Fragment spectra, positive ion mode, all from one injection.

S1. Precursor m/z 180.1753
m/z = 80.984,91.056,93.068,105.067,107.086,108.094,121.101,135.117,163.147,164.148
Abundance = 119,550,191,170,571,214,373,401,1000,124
Ion formula C12H22N+; adduct and structure open. Estimated probability 1.00. RT 3.2 min.

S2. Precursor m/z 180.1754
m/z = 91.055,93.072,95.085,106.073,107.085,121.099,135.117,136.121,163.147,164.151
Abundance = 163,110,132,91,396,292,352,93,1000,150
Ion formula C12H22N+; adduct and structure open. Estimated probability 1.00. RT 3.4 min.

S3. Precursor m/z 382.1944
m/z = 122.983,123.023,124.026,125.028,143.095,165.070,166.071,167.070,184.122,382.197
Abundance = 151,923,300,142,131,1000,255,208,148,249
Best structure, with high confidence: Benperidol, O=C(CCCN1CCC(n2c(=O)[nH]c3ccccc32)CC1)c1ccc(F)cc1 (C22H24FN3O2, [M+H]+). Likely class: Organooxygen compounds. Estimated probability 1.00. RT 3.2 min.
Structure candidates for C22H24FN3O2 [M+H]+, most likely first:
- 100% Benperidol, O=C(CCCN1CCC(n2c(=O)[nH]c3ccccc32)CC1)c1ccc(F)cc1
- 0% none of these

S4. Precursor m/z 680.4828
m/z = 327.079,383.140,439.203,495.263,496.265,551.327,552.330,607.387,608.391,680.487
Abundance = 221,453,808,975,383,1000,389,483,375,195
Ion formula C42H67NO4P+; adduct and structure open. Likely class: Organic phosphoric acids and derivatives. Estimated probability 0.94. RT 8.1 min.

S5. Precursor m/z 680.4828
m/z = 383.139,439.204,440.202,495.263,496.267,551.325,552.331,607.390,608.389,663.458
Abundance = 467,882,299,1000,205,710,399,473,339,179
Ion formula C42H67NO4P+; adduct and structure open. Likely class: Organic phosphoric acids and derivatives. Estimated probability 0.94. RT 8.0 min.

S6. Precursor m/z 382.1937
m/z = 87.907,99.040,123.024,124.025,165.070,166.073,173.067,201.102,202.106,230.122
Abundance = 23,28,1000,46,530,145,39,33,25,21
Best structure, with high confidence: Benperidol, O=C(CCCN1CCC(n2c(=O)[nH]c3ccccc32)CC1)c1ccc(F)cc1 (C22H24FN3O2, [M+H]+). Estimated probability 1.00. RT 3.6 min.
Structure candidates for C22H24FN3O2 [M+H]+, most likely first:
- 100% Benperidol, O=C(CCCN1CCC(n2c(=O)[nH]c3ccccc32)CC1)c1ccc(F)cc1
- 0% none of these

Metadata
MS platform: maXis
Sample metadata: extract: methanol; dose: 10 µM; run type: standard
Title: NIH Pharmacologically Active Library
MassIVE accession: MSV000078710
